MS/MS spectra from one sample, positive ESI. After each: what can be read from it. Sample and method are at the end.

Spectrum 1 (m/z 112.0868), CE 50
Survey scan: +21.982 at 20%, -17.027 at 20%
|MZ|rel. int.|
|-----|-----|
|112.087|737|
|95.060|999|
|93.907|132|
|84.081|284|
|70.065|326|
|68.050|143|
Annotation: Unassigned. Observed at 17.7 min.

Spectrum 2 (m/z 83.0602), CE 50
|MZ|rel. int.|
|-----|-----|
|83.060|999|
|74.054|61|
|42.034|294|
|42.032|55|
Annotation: The ion is C4H7N2+. Observed at 18.2 min.
Fragment ions: 83.060: C4H7N2+ (precursor) | 42.034: C2H4N+ loss of C2H3N

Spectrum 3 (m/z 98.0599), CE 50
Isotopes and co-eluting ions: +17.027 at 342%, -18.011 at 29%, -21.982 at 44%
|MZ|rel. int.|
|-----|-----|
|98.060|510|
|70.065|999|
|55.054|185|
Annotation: The ion is C5H8NO+. Observed at 17.8 min.
Fragment ions: 98.060: C5H8NO+ (precursor) | 70.065: C4H8N+ loss of CO | 55.054: C4H7+ loss of HNCO
Candidates for C5H9NO2 [M+H-H2O]+, with the chance of each: 18% Proline, O=C(O)C1CCCN1 | 82% other

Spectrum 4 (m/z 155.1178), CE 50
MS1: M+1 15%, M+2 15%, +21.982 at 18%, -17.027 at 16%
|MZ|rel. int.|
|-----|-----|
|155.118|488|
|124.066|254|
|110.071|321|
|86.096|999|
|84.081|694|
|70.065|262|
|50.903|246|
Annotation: The ion is C8H15N2O+. Observed at 17.3 min.
Fragment ions: 155.118: C8H15N2O+ (precursor) | 86.096: C5H12N+ loss of C3H3NO | 84.081: C5H10N+ loss of C3H5NO | 70.065: C4H8N+ loss of C4H7NO

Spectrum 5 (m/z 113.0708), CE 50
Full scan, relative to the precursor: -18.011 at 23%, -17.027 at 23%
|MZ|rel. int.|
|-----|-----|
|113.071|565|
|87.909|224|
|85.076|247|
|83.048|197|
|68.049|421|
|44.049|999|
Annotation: The ion is C5H9N2O+. Observed at 17.7 min.
Fragment ions: 113.071: C5H9N2O+ (precursor) | 85.076: C4H9N2+ loss of CO | 68.049: C4H6N+ loss of CH3NO | 44.049: C2H6N+ loss of C3H3NO
Candidates for C5H8N2O [M+H]+, with the chance of each: 15% N-[(Z)-but-2-enimidoyl]formamide, CC=CC(=N)NC=O | 85% other

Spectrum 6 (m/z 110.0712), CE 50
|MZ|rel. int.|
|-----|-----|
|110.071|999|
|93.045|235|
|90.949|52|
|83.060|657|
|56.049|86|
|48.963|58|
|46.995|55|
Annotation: The ion is C5H8N3+. Possibly formed in the source. Observed at 17.0 min.
Fragment ions: 110.071: C5H8N3+ (precursor) | 93.045: C5H5N2+ loss of NH3 | 83.060: C4H7N2+ loss of HCN | 56.049: C3H6N+ loss of C2H2N2

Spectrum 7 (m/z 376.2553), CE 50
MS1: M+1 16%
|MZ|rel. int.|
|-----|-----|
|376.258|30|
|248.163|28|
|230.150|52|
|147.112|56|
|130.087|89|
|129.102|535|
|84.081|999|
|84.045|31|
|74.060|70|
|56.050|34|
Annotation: Ion C16H34N5O5+, likely [M+H]+ of C16H33N5O5; structure open. Observed at 17.4 min.
Fragment ions: 376.258: C16H34N5O5+ (precursor) | 230.150: C10H20N3O3+ | 147.112: C6H15N2O2+ | 130.087: C6H12NO2+ | 129.102: C6H13N2O+ | 84.081: C5H10N+ | 74.060: C3H8NO+
Candidates for C16H33N5O5 [M+H]+, with the chance of each: 21% lysylthreonyllysine, CC(O)C(NC(=O)C(N)CCCCN)C(=O)NC(CCCCN)C(=O)O | 6% threonyllysyllysine, CC(O)C(N)C(=O)NC(CCCCN)C(=O)NC(CCCCN)C(=O)O | 73% other

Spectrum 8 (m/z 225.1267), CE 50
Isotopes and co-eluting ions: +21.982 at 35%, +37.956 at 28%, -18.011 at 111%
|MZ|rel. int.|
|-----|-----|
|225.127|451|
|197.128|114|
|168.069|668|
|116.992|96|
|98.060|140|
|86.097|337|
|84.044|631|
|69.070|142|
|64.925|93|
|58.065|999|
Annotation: The ion is C8H21N2O3S+. Observed at 17.0 min.
Fragment ions: 225.127: C8H21N2O3S+ (precursor) | 168.069: C5H14NO3S+ loss of C3H7N | 98.060: C5H8NO+ | 86.097: C5H12N+ | 84.044: C4H6NO+ | 69.070: C5H9+ | 58.065: C3H8N+
Candidates for C8H21N2O3S [M]+, with the chance of each: 30% 3-aminopropyl-dimethyl-(3-sulfopropyl)azanium, C[N+](C)(CCCN)CCCS(=O)(=O)O | 70% other

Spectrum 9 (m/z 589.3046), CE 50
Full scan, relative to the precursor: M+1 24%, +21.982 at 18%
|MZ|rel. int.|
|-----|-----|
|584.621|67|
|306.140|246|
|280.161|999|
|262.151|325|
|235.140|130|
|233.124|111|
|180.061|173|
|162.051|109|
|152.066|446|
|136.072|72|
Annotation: Unassigned. Observed at 17.0 min.

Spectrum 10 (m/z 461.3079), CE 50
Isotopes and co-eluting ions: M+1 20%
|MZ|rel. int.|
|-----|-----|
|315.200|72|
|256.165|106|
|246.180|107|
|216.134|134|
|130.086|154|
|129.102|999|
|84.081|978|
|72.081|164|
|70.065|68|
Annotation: Ion C20H41N6O6+, likely [M+H]+ of C20H40N6O6; structure open. Class: Polypeptides. Observed at 16.2 min.
Fragment ions: 256.165: C12H22N3O3+ | 246.180: C11H24N3O3+ | 216.134: C9H18N3O3+ | 130.086: C6H12NO2+ | 129.102: C6H13N2O+ | 84.081: C5H10N+ | 72.081: C4H10N+ | 70.065: C4H8N+
Candidates for C20H40N6O6 [M+H]+, with the chance of each: 19% CC(C)C(NC(=O)C(CCCCN)NC(=O)C(N)CO)C(=O)NC(CCCCN)C(=O)O (in silico) | 81% other

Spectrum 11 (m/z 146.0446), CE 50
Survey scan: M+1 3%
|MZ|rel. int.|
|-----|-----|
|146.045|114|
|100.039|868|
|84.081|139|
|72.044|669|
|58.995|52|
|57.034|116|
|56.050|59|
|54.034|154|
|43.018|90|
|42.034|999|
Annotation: The ion is C5H8NO4+. Class: Carboxylic acids and derivatives. Observed at 16.1 min.
Fragment ions: 146.045: C5H8NO4+ (precursor) | 100.039: C4H6NO2+ loss of CH2O2 | 72.044: C3H6NO+ loss of C2H2O3 | 57.034: C3H5O+ loss of C2H3NO3 | 56.050: C3H6N+ loss of C2H2O4 | 54.034: C3H4N+ loss of C2H4O4 | 43.018: C2H3O+ | 42.034: C2H4N+

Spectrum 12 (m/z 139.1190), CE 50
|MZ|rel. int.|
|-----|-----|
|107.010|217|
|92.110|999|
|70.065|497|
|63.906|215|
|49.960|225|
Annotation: Not annotated. Observed at 16.8 min.

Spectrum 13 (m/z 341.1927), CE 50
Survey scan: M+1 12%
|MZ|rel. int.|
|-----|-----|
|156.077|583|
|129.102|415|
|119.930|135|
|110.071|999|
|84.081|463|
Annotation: Ion C14H25N6O4+, likely [M+H]+ of C14H24N6O4; structure open. Observed at 17.2 min.
Fragment ions: 156.077: C6H10N3O2+ | 129.102: C6H13N2O+ | 110.071: C5H8N3+ | 84.081: C5H10N+

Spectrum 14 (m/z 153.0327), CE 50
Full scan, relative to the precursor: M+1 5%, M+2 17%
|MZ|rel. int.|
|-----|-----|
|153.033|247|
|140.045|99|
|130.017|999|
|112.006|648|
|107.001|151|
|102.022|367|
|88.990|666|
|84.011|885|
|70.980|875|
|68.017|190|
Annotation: No confident match or formula. Observed at 16.6 min.

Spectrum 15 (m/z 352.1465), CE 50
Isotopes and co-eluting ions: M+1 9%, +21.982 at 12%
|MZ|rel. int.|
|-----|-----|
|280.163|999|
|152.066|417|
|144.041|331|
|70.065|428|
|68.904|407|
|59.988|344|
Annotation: Unassigned. Observed at 17.0 min.

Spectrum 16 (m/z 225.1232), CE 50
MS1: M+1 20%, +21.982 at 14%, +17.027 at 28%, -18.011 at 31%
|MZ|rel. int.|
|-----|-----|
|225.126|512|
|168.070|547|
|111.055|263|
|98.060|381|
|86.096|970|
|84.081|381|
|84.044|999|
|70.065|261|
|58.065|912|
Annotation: Not annotated. Observed at 16.5 min.

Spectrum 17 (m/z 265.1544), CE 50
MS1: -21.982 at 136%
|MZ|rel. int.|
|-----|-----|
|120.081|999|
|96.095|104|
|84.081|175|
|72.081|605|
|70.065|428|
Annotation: Ion C14H21N2O3+, likely [M+H]+ of C14H20N2O3; structure open. Class: Carboxylic acids and derivatives. Observed at 16.1 min.
Fragment ions: 120.081: C8H10N+ | 84.081: C5H10N+ | 72.081: C4H10N+ | 70.065: C4H8N+
Candidates for C14H20N2O3 [M+H]+, with the chance of each: 29% Valylphenylalanine, CC(C)C(N)C(=O)NC(Cc1ccccc1)C(=O)O | 4% Phenylalanylvaline, CC(C)C(NC(=O)C(N)Cc1ccccc1)C(=O)O | 67% other

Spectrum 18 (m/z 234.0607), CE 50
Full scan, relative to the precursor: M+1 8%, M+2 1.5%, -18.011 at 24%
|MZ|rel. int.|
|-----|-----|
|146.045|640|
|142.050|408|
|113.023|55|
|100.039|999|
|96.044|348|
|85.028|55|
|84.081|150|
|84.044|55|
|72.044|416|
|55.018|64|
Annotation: Ion C8H12NO7+, likely [M+H]+ of C8H11NO7; structure open. Observed at 16.2 min.
Fragment ions: 146.045: C5H8NO4+ loss of C3H4O3 | 142.050: C6H8NO3+ loss of C2H4O4 | 113.023: C5H5O3+ | 100.039: C4H6NO2+ | 96.044: C5H6NO+ | 85.028: C4H5O2+ | 84.081: C5H10N+ | 84.044: C4H6NO+ | 72.044: C3H6NO+ | 55.018: C3H3O+

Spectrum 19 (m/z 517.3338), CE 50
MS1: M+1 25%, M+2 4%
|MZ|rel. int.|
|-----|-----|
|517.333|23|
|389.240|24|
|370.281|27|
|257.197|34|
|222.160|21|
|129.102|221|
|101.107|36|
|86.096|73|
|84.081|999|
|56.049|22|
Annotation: The ion is C23H45N6O7+. Class: Polypeptides. Observed at 16.1 min.
Fragment ions: 517.333: C23H45N6O7+ (precursor) | 129.102: C6H13N2O+ | 86.096: C5H12N+ | 84.081: C5H10N+

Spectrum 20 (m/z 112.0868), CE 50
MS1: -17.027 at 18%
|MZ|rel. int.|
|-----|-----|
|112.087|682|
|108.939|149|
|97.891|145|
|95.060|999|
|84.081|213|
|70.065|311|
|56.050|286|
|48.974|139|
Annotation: Not annotated. Observed at 18.2 min.

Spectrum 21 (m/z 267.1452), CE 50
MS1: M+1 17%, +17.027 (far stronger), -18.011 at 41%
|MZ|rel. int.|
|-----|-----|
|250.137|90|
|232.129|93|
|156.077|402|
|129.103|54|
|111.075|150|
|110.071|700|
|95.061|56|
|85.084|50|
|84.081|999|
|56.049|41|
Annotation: Ion C12H19N4O3+, likely [M+H]+ of C12H18N4O3; structure open. Class: Carboxylic acids and derivatives. Observed at 17.0 min.
Fragment ions: 156.077: C6H10N3O2+ | 129.103: C6H13N2O+ | 110.071: C5H8N3+ | 95.061: C5H7N2+ | 84.081: C5H10N+ | 56.049: C3H6N+
Candidates for C12H18N4O3 [M+H]+, with the chance of each: 19% O=C(O)C(Cc1cnc[nH]1)NC(=O)C1CCCCN1 (in silico) | 81% other

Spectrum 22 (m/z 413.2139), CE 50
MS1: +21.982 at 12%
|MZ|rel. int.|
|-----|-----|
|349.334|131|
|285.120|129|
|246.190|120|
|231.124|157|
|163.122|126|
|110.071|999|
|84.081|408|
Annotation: Ion C17H29N6O6+, likely [M+H]+ of C17H28N6O6; structure open. Observed at 17.4 min.
Fragment ions: 285.120: C11H17N4O5+ | 231.124: C12H15N4O+ | 163.122: C10H15N2+ | 110.071: C5H8N3+ | 84.081: C5H10N+
Candidates for C17H28N6O6 [M+H]+, with the chance of each: 46% NCCCCC(N)C(=O)NC(Cc1cnc[nH]1)C(=O)NC(CCC(=O)O)C(=O)O | 54% other

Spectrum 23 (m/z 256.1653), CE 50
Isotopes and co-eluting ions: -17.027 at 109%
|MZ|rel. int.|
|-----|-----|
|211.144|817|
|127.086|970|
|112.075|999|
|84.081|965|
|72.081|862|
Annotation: The ion is C12H22N3O3+. Observed at 17.2 min.
Fragment ions: 211.144: C11H19N2O2+ loss of CH3NO | 127.086: C6H11N2O+ | 112.075: C6H10NO+ | 84.081: C5H10N+ | 72.081: C4H10N+

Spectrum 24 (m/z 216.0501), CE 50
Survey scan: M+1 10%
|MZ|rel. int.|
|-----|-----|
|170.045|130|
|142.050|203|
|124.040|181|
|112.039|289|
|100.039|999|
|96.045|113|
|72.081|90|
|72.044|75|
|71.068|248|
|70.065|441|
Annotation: The ion is C8H10NO6+. Observed at 16.1 min.
Fragment ions: 170.045: C7H8NO4+ loss of CH2O2 | 142.050: C6H8NO3+ loss of C2H2O3 | 124.040: C6H6NO2+ loss of C2H4O4 | 112.039: C5H6NO2+ | 100.039: C4H6NO2+ | 96.045: C5H6NO+ | 72.044: C3H6NO+ | 70.065: C4H8N+
Candidates for C8H9NO6 [M+H]+, with the chance of each: 45% 2-(2,5-dihydroxypyrrol-1-yl)butanedioic acid, O=C(O)CC(C(=O)O)n1c(O)ccc1O | 55% other

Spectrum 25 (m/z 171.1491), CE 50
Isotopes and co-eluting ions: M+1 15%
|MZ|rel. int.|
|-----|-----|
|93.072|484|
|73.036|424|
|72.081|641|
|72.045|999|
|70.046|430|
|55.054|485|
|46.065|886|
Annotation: The ion is C9H19N2O+. Observed at 17.8 min.
Fragment ions: 72.081: C4H10N+ loss of C5H9NO | 72.045: C3H6NO+ loss of C6H13N | 55.054: C4H7+ | 46.065: C2H8N+
Candidates for C9H18N2O [M+H]+, with the chance of each: 26% CC(C)C(N)C(=O)N1CCCC1 | 74% other

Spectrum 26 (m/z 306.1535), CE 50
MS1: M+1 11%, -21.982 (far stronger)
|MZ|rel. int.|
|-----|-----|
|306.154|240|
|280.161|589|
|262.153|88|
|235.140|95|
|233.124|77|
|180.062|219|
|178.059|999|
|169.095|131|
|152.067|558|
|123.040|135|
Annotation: Ion C12H21N5NaO3+, likely [M+Na]+ of C12H21N5O3; structure open. Class: Carboxylic acids and derivatives. Observed at 17.0 min.
Fragment ions: 306.154: C12H21N5NaO3+ (precursor) | 178.059: C6H9N3NaO2+ | 169.095: C6H14N2NaO2+
Candidates for C12H21N5O3 [M+Na]+, with the chance of each: 28% lysylhistidine, NCCCCC(N)C(=O)NC(Cc1cnc[nH]1)C(=O)O | 6% Histidinyl-Lysine, NCCCCC(NC(=O)C(N)Cc1c[nH]cn1)C(=O)O | 66% other

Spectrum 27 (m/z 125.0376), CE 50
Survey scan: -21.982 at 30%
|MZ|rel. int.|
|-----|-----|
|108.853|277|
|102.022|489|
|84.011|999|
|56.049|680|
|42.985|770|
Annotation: Not annotated. Observed at 16.8 min.

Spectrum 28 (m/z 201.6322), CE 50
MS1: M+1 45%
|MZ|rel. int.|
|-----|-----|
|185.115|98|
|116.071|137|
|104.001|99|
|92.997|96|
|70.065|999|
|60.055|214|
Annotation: Not annotated. Observed at 17.3 min.

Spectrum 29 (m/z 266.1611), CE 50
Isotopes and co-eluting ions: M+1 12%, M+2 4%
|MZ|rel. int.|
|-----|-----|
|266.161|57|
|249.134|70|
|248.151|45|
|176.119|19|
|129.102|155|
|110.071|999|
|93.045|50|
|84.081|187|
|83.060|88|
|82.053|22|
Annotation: The ion is C12H20N5O2+. Class: Carboxylic acids and derivatives. Observed at 16.6 min.
Fragment ions: 266.161: C12H20N5O2+ (precursor) | 249.134: C12H17N4O2+ loss of NH3 | 248.151: C12H18N5O+ loss of H2O | 129.102: C6H13N2O+ | 110.071: C5H8N3+ | 93.045: C5H5N2+ | 84.081: C5H10N+ | 83.060: C4H7N2+

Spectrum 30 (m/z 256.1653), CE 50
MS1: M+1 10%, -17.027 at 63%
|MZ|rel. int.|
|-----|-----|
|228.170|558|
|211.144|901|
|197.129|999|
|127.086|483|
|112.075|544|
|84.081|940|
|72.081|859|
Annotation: No annotation. Observed at 18.2 min.

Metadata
Source: Escherichia coli
Mass spectrometer: Thermo Orbitrap Exploris 240
Material: culture supernatant
Dose: 4x MIC
Strain: clinical isolate
Time: 0 h
Data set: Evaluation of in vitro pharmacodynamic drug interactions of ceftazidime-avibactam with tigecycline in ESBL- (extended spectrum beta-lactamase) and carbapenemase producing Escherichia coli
